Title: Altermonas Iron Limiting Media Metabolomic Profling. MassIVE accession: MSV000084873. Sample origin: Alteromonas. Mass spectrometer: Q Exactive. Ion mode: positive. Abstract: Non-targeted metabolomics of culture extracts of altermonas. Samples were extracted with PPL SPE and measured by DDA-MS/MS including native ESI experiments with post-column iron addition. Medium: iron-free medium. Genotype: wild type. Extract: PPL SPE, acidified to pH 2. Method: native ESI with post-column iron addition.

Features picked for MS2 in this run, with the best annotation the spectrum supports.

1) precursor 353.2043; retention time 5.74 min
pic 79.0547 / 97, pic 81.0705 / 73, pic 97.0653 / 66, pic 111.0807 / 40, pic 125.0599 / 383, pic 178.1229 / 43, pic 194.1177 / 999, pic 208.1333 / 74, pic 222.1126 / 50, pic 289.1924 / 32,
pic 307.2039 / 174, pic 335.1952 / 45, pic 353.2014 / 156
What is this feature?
Composition C18H29N2O5+; not identified further. Class: Carboxylic acids and derivatives.
Assigned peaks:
m/z 79.0547 C6H7+
m/z 81.0705 C6H9+
m/z 97.0653 C6H9O+
m/z 111.0807 C7H11O+
m/z 125.0599 C7H9O2+
m/z 178.1229 C11H16NO+
m/z 194.1177 C11H16NO2+
m/z 208.1333 C12H18NO2+
m/z 222.1126 C12H16NO3+
m/z 335.1952 C18H27N2O4+ loss of H2O

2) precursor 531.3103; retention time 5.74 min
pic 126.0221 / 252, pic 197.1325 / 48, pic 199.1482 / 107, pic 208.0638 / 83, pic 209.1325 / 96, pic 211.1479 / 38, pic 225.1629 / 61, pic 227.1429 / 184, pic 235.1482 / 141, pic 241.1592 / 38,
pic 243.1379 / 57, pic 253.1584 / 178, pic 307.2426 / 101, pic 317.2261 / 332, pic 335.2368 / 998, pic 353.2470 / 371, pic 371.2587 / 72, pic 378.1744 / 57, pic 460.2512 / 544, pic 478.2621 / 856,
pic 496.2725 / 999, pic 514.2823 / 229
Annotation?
Level 3: related to the [M+NH4]+ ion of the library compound, CC(CCC(=O)O)C1CCC2C3C(O)CC4CC(NCCS(=O)(=O)O)CCC4(C)C3CC(O)C12C, with -H2 (-2.0157 Da). So [M+NH4]+ of C26H43NO7S. Treat the relationship as a lead only.
Assigned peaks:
m/z 126.0221 C2H8NO3S+
m/z 197.1325 C15H17+
m/z 199.1482 C15H19+
m/z 211.1479 C16H19+
m/z 225.1629 C17H21+
m/z 227.1429 C16H19O+
m/z 243.1379 C16H19O2+
m/z 460.2512 C26H38NO4S+ loss of H9NO3
m/z 478.2621 C26H40NO5S+ loss of 2 H2O + NH3
m/z 496.2725 C26H42NO6S+ loss of H2O + NH3
m/z 514.2823 C26H44NO7S+ loss of NH3

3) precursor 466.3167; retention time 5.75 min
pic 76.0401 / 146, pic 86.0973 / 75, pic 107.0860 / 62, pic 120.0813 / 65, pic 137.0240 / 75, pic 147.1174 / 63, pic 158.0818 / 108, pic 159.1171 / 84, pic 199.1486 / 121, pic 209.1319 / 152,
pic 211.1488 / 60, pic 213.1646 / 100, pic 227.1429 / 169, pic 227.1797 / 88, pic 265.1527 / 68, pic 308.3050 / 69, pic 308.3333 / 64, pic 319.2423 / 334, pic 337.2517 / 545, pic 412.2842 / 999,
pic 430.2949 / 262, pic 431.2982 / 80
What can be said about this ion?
C26H43NO6, [M+H]+: glycocholic acid or an isomer (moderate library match). CC(CCC(=O)NCC(=O)O)C1CCC2C3C(O)CC4CC(O)CCC4(C)C3CC(O)C12C.
Assigned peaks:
m/z 76.0401 C2H6NO2+
m/z 158.0818 C7H12NO3+
m/z 159.1171 C12H15+
m/z 199.1486 C15H19+
m/z 209.1319 C16H17+
m/z 213.1646 C16H21+
m/z 227.1429 C16H19O+
m/z 227.1797 C17H23+
m/z 319.2423 C24H31+
m/z 337.2517 C24H33O+
m/z 412.2842 C26H38NO3+ loss of 3 H2O
m/z 430.2949 C26H40NO4+ loss of 2 H2O

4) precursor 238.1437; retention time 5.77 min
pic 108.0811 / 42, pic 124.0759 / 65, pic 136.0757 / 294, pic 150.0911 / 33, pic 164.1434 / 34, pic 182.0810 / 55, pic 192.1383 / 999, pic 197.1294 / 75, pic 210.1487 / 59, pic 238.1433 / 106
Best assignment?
Composition C13H20NO3+; not identified further. Possibly formed in the source.
Assigned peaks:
m/z 108.0811 C7H10N+
m/z 124.0759 C7H10NO+
m/z 136.0757 C8H10NO+
m/z 182.0810 C9H12NO3+ loss of C4H8
m/z 192.1383 C12H18NO+ loss of CH2O2
m/z 210.1487 C12H20NO2+ loss of CO
m/z 238.1433 C13H20NO3+ precursor

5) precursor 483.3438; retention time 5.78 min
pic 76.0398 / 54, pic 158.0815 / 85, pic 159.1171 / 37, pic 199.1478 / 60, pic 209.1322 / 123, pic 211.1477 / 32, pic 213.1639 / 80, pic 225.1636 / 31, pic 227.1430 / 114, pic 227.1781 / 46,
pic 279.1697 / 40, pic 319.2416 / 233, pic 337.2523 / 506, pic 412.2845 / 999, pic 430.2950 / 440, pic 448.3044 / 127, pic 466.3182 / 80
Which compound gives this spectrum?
Level 3: C26H43NO6 | [M+NH4]+ | glycocholic acid or isomer | CC(CCC(=O)NCC(=O)O)C1CCC2C3C(O)CC4CC(O)CCC4(C)C3CC(O)C12C.
Assigned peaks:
m/z 76.0398 C2H6NO2+
m/z 158.0815 C7H12NO3+
m/z 159.1171 C12H15+
m/z 199.1478 C15H19+
m/z 209.1322 C16H17+
m/z 211.1477 C16H19+
m/z 213.1639 C16H21+
m/z 225.1636 C17H21+
m/z 227.1430 C16H19O+
m/z 319.2416 C24H31+
m/z 337.2523 C24H33O+
m/z 412.2845 C26H38NO3+ loss of H9NO3
m/z 430.2950 C26H40NO4+ loss of 2 H2O + NH3

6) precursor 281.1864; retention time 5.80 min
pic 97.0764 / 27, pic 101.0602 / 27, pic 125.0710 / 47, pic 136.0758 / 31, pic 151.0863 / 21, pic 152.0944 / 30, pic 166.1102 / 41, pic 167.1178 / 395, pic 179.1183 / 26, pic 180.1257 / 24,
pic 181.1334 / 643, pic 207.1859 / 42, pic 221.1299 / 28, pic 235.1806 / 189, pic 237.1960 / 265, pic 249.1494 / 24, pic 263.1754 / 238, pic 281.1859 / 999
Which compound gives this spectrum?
Composition C15H25N2O3+; not identified further.
Assigned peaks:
m/z 97.0764 C5H9N2+
m/z 101.0602 C5H9O2+
m/z 125.0710 C6H9N2O+
m/z 136.0758 C8H10NO+
m/z 167.1178 C9H15N2O+
m/z 179.1183 C10H15N2O+
m/z 181.1334 C10H17N2O+
m/z 207.1859 C13H23N2+ loss of C2H2O3
m/z 235.1806 C14H23N2O+ loss of CH2O2
m/z 237.1960 C14H25N2O+ loss of CO2
m/z 263.1754 C15H23N2O2+ loss of H2O
m/z 281.1859 C15H25N2O3+ precursor

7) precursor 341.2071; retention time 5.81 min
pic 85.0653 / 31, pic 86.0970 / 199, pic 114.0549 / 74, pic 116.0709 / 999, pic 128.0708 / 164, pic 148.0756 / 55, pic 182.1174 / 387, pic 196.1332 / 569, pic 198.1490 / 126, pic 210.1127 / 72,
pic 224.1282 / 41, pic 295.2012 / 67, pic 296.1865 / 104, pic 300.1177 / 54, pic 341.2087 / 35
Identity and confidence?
Composition C17H29N2O5+; not identified further.
Assigned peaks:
m/z 86.0970 C5H12N+
m/z 114.0549 C5H8NO2+
m/z 116.0709 C5H10NO2+
m/z 128.0708 C6H10NO2+
m/z 148.0756 C9H10NO+
m/z 182.1174 C10H16NO2+
m/z 196.1332 C11H18NO2+
m/z 198.1490 C11H20NO2+
m/z 210.1127 C11H16NO3+
m/z 224.1282 C12H18NO3+
m/z 295.2012 C16H27N2O3+ loss of CH2O2
m/z 296.1865 C16H26NO4+ loss of CH3NO
m/z 341.2087 C17H29N2O5+ precursor

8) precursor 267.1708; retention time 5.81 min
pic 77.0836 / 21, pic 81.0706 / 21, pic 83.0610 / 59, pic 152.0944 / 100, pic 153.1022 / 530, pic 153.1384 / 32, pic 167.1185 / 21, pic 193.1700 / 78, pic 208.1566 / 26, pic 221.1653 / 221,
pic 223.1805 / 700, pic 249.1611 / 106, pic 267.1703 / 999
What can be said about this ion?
Composition C14H23N2O3+; not identified further.
Assigned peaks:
m/z 83.0610 C4H7N2+
m/z 152.0944 C8H12N2O+•
m/z 153.1022 C8H13N2O+
m/z 153.1384 C9H17N2+
m/z 193.1700 C12H21N2+ loss of C2H2O3
m/z 221.1653 C13H21N2O+ loss of CH2O2
m/z 223.1805 C13H23N2O+ loss of CO2
m/z 249.1611 C14H21N2O2+ loss of H2O
m/z 267.1703 C14H23N2O3+ precursor

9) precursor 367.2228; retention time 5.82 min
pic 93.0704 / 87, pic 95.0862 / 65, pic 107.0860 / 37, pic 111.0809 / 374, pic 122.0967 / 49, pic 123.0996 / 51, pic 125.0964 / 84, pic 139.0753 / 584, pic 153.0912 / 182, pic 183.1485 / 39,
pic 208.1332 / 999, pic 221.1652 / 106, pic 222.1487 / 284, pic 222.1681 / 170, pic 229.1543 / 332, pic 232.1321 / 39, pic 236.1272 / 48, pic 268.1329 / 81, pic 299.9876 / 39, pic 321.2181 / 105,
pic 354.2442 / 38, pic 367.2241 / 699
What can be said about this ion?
Likely formula C19H30N2O5 ([M+H]+, ion C19H31N2O5+). Class: Carboxylic acids and derivatives.
Assigned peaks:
m/z 93.0704 C7H9+
m/z 95.0862 C7H11+
m/z 111.0809 C7H11O+
m/z 122.0967 C8H12N+
m/z 125.0964 C8H13O+
m/z 139.0753 C8H11O2+
m/z 153.0912 C9H13O2+
m/z 208.1332 C12H18NO2+
m/z 221.1652 C13H21N2O+
m/z 222.1487 C13H20NO2+
m/z 229.1543 C11H21N2O3+
m/z 236.1272 C13H18NO3+
m/z 268.1329 C17H18NO2+ loss of C2H13NO3
m/z 321.2181 C18H29N2O3+ loss of CH2O2
m/z 367.2241 C19H31N2O5+ precursor

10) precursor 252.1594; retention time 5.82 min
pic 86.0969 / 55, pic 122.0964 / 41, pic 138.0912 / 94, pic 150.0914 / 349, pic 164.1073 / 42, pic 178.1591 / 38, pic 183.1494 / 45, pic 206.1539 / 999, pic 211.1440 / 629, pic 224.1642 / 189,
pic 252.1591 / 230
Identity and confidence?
Composition C14H22NO3+; not identified further.
Assigned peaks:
m/z 86.0969 C5H12N+
m/z 122.0964 C8H12N+
m/z 138.0912 C8H12NO+
m/z 150.0914 C9H12NO+
m/z 164.1073 C10H14NO+ loss of C4H8O2
m/z 206.1539 C13H20NO+ loss of CH2O2
m/z 224.1642 C13H22NO2+ loss of CO
m/z 252.1591 C14H22NO3+ precursor

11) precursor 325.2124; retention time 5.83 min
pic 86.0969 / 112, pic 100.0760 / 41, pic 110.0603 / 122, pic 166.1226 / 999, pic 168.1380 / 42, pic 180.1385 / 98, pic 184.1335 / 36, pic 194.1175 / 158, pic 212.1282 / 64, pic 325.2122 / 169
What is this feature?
Composition C17H29N2O4+; not identified further. Class: Carboxylic acids and derivatives.
Assigned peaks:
m/z 86.0969 C5H12N+
m/z 100.0760 C5H10NO+
m/z 110.0603 C6H8NO+
m/z 166.1226 C10H16NO+
m/z 168.1380 C10H18NO+
m/z 180.1385 C11H18NO+
m/z 194.1175 C11H16NO2+
m/z 212.1282 C11H18NO3+
m/z 325.2122 C17H29N2O4+ precursor

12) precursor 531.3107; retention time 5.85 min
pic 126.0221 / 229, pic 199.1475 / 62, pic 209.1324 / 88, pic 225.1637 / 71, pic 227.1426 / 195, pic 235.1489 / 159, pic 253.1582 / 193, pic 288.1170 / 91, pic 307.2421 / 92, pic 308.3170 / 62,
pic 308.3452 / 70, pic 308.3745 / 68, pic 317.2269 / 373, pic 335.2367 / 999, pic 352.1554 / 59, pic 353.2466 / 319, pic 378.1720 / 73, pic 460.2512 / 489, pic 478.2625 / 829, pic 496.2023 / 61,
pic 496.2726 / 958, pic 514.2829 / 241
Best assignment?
Likely formula C26H43NO7S ([M+NH4]+, ion C26H47N2O7S+). Class: Steroids and steroid derivatives.
Assigned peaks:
m/z 126.0221 C2H8NO3S+
m/z 199.1475 C15H19+
m/z 225.1637 C17H21+
m/z 227.1426 C16H19O+
m/z 460.2512 C26H38NO4S+ loss of H9NO3
m/z 478.2625 C26H40NO5S+ loss of 2 H2O + NH3
m/z 496.2726 C26H42NO6S+ loss of H2O + NH3
m/z 514.2829 C26H44NO7S+ loss of NH3
Candidates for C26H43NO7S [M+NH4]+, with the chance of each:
7-oxo-taurodeoxycholate, CC(CCC(=O)NCCS(=O)(=O)O)C1CCC2C3C(=O)CC4CC(O)CCC4(C)C3CC(O)C12C 0.44
none of these 0.56

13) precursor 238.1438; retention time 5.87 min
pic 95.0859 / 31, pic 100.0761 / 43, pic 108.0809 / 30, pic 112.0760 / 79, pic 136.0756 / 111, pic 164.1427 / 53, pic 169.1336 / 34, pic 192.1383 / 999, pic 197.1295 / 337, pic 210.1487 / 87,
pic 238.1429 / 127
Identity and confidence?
Composition C13H20NO3+; not identified further. Possibly formed in the source.
Assigned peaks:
m/z 100.0761 C5H10NO+
m/z 112.0760 C6H10NO+
m/z 136.0756 C8H10NO+
m/z 164.1427 C11H18N+ loss of C2H2O3
m/z 192.1383 C12H18NO+ loss of CH2O2
m/z 210.1487 C12H20NO2+ loss of CO
m/z 238.1429 C13H20NO3+ precursor

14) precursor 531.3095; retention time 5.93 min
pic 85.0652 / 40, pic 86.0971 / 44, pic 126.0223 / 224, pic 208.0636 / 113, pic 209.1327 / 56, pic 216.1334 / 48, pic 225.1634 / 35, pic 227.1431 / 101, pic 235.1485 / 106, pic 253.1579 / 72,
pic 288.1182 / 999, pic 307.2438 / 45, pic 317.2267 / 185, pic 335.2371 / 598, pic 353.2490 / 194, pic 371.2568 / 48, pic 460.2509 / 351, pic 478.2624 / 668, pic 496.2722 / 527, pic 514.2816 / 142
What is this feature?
Likely formula C26H43NO7S ([M+NH4]+, ion C26H47N2O7S+). Class: Steroids and steroid derivatives.
Assigned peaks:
m/z 85.0652 C5H9O+
m/z 86.0971 C5H12N+
m/z 126.0223 C2H8NO3S+
m/z 208.0636 C7H14NO4S+
m/z 227.1431 C16H19O+
m/z 288.1182 C17H20O2S+•
m/z 371.2568 C24H35O3+
m/z 460.2509 C26H38NO4S+ loss of H9NO3
m/z 478.2624 C26H40NO5S+ loss of 2 H2O + NH3
m/z 496.2722 C26H42NO6S+ loss of H2O + NH3
m/z 514.2816 C26H44NO7S+ loss of NH3
Candidates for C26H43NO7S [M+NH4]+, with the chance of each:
7-oxo-taurodeoxycholate, CC(CCC(=O)NCCS(=O)(=O)O)C1CCC2C3C(=O)CC4CC(O)CCC4(C)C3CC(O)C12C 0.44
none of these 0.56

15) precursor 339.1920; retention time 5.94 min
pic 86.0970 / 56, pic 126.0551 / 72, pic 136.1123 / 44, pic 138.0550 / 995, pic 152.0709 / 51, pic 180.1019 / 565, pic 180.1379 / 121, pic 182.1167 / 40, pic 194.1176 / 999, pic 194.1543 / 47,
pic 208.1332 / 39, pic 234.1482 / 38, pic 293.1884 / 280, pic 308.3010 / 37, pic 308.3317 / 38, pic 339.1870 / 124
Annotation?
Likely formula C17H26N2O5 ([M+H]+, ion C17H27N2O5+). Class: Carboxylic acids and derivatives.
Assigned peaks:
m/z 86.0970 C5H12N+
m/z 126.0551 C6H8NO2+
m/z 136.1123 C9H14N+
m/z 138.0550 C7H8NO2+
m/z 152.0709 C8H10NO2+
m/z 180.1019 C10H14NO2+
m/z 180.1379 C11H18NO+
m/z 194.1176 C11H16NO2+
m/z 194.1543 C12H20NO+

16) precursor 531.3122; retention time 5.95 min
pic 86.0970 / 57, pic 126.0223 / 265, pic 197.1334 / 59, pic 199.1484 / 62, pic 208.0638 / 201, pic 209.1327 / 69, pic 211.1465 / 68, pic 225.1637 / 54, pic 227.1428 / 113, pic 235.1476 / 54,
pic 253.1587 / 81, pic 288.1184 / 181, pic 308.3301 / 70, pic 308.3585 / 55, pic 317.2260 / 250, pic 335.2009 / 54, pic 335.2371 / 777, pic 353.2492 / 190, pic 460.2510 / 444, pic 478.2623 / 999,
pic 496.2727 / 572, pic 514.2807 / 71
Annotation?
Likely formula C26H43NO7S ([M+NH4]+, ion C26H47N2O7S+). Class: Steroids and steroid derivatives.
Assigned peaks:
m/z 86.0970 C5H12N+
m/z 126.0223 C2H8NO3S+
m/z 197.1334 C15H17+
m/z 199.1484 C15H19+
m/z 208.0638 C7H14NO4S+
m/z 225.1637 C17H21+
m/z 227.1428 C16H19O+
m/z 288.1184 C17H20O2S+•
m/z 308.3301 C21H42N+
m/z 460.2510 C26H38NO4S+ loss of H9NO3
m/z 478.2623 C26H40NO5S+ loss of 2 H2O + NH3
m/z 496.2727 C26H42NO6S+ loss of H2O + NH3
m/z 514.2807 C26H44NO7S+ loss of NH3
Candidates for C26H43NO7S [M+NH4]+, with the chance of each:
7-oxo-taurodeoxycholate, CC(CCC(=O)NCCS(=O)(=O)O)C1CCC2C3C(=O)CC4CC(O)CCC4(C)C3CC(O)C12C 0.44
none of these 0.56

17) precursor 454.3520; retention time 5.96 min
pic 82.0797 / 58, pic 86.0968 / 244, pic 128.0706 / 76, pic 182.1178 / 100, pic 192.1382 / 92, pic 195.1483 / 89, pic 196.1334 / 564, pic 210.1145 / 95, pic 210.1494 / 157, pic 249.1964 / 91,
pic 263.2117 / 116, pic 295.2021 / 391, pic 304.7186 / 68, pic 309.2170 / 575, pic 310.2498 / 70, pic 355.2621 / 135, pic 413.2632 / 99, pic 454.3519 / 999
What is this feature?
No annotation.

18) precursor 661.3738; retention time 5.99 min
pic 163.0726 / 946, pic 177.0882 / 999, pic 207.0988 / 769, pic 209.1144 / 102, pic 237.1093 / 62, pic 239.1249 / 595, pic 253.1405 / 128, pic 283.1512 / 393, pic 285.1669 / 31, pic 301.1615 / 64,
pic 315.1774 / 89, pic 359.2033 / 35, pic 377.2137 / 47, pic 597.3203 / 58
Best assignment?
Not annotated.

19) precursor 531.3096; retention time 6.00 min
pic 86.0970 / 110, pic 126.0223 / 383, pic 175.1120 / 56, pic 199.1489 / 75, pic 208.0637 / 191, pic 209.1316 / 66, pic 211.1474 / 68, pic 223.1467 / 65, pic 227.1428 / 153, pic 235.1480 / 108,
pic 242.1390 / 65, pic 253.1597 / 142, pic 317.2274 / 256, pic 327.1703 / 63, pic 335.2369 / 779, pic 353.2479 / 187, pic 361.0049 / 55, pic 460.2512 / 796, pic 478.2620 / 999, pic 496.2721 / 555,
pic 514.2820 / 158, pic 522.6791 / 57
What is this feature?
Likely formula C26H43NO7S ([M+NH4]+, ion C26H47N2O7S+).
Assigned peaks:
m/z 86.0970 C5H12N+
m/z 126.0223 C2H8NO3S+
m/z 175.1120 C12H15O+
m/z 199.1489 C15H19+
m/z 208.0637 C7H14NO4S+
m/z 211.1474 C16H19+
m/z 223.1467 C9H23N2O2S+
m/z 227.1428 C16H19O+
m/z 242.1390 C12H20NO4+
m/z 253.1597 C18H21O+
m/z 460.2512 C26H38NO4S+ loss of H9NO3
m/z 478.2620 C26H40NO5S+ loss of 2 H2O + NH3
m/z 496.2721 C26H42NO6S+ loss of H2O + NH3
m/z 514.2820 C26H44NO7S+ loss of NH3
Candidates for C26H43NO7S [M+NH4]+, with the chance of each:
7-oxo-taurodeoxycholate, CC(CCC(=O)NCCS(=O)(=O)O)C1CCC2C3C(=O)CC4CC(O)CCC4(C)C3CC(O)C12C 0.44
none of these 0.56

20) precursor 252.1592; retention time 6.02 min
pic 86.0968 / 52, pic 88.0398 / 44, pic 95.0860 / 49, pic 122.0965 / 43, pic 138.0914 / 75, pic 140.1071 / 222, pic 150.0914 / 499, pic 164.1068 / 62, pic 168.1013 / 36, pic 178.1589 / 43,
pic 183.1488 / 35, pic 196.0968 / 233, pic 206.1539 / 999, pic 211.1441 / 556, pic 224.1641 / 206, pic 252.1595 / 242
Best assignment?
Composition C14H22NO3+; not identified further.
Assigned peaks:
m/z 86.0968 C5H12N+
m/z 88.0398 C3H6NO2+
m/z 95.0860 C7H11+
m/z 122.0965 C8H12N+
m/z 138.0914 C8H12NO+
m/z 140.1071 C8H14NO+
m/z 150.0914 C9H12NO+
m/z 164.1068 C10H14NO+ loss of C4H8O2
m/z 178.1589 C12H20N+ loss of C2H2O3
m/z 196.0968 C10H14NO3+ loss of C4H8
m/z 206.1539 C13H20NO+ loss of CH2O2
m/z 224.1641 C13H22NO2+ loss of CO
m/z 252.1595 C14H22NO3+ precursor
